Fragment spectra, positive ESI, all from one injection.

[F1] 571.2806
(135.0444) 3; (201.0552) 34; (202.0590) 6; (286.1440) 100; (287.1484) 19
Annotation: The ion is C34H39N2O6+. RT = 373 s.
Peaks:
201.0552: C12H9O3+
286.1440: C17H20NO3+

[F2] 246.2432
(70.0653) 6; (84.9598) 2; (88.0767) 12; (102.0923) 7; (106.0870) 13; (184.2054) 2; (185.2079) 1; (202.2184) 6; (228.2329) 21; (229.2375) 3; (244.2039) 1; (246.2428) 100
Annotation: The ion is C14H32NO2+. RT = 313 s.
Peaks:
228.2329: C14H30NO+ (H2O lost)
246.2428: precursor

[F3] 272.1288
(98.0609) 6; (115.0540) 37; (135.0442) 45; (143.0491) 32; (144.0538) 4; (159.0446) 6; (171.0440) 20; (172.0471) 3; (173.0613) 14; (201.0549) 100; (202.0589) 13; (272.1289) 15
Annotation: Putatively Piperyline (C16H17NO3, [M+H]+): C(=CC=CC(=O)N1CCCC1)c1ccc2c(c1)OCO2. Belongs to Organoheterocyclic compounds > Benzodioxoles. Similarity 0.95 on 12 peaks. RT = 343 s.
Peaks:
98.0609: C5H8NO+ (*C(=O)N1CCCC1)
115.0540: C9H7+
135.0442: C8H7O2+
143.0491: C10H7O+
159.0446: C10H7O2+
171.0440: C11H7O2+
201.0549: C12H9O3+ (*C(=O)C=CC=Cc1ccc2c(c1)OCO2)
272.1289: precursor

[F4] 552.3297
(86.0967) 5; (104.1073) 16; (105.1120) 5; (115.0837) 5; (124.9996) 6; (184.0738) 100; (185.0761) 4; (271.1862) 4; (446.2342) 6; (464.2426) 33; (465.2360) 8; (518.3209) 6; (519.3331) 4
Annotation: Likely formula C26H50NO9P ([M+H]+, ion C26H51NO9P+). Likely class: Glycerophospholipids. RT = 361 s.
Peaks:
86.0967: C5H12N+
104.1073: C5H14NO+
124.9996: C2H6O4P+
184.0738: C5H15NO4P+
464.2426: C21H39NO8P+ (C5H12O lost)

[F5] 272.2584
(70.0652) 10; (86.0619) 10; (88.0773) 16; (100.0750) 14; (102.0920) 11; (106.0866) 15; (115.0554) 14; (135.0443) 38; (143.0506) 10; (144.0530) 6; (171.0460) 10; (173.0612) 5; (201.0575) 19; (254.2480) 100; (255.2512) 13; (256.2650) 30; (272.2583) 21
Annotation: The ion is C16H34NO2+. RT = 362 s.
Peaks:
70.0652: C4H8N+
100.0750: C5H10NO+
102.0920: C5H12NO+
106.0866: C4H12NO2+
254.2480: C16H32NO+ (H2O lost)
272.2583: precursor

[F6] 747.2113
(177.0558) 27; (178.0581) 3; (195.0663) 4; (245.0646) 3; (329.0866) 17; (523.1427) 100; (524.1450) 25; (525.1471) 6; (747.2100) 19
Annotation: Likely formula C33H40O18 ([M+Na]+, ion C33H40NaO18+). RT = 267 s.
Ranked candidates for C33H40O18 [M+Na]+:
0.14 2-Feruloyl-1-sinapoylgentiobiose, COc1cc(C=CC(=O)OC2C(OC(=O)C=Cc3cc(OC)c(O)c(OC)c3)OC(COC3OC(CO)C(O)C(O)C3O)C(O)C2O)ccc1O
0.86 something else
Peaks:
177.0558: C10H9O3+
195.0663: C10H11O4+
523.1427: C22H28NaO13+
747.2100: precursor

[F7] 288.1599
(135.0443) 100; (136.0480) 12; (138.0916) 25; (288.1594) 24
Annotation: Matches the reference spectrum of Piperanine. Formula C17H21NO3, ion [M+H]+, structure C1CCCCN1C(=O)C=CCCc1ccc2c(c1)OCO2. RT = 367 s.
Peaks:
135.0443: C8H7O2+ methylenedioxybenzyl or methoxybenzoyl
138.0916: C8H12NO+ (*C=CC(=O)N1CCCCC1)
288.1594: precursor

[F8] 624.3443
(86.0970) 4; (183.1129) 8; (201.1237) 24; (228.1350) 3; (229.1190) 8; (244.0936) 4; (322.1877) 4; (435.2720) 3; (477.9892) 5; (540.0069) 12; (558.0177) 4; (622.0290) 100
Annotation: No confident match or formula. RT = 273 s

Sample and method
Source given for the study: food metagenome
MS platform: maXis
Preparation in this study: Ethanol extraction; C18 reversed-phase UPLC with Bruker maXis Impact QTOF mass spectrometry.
Sample: material: food; method: C18 RP-UPLC, Bruker maXis Impact QTOF; extract: ethanol
Study: ONR - Human Diet - QTOF
Tags: food
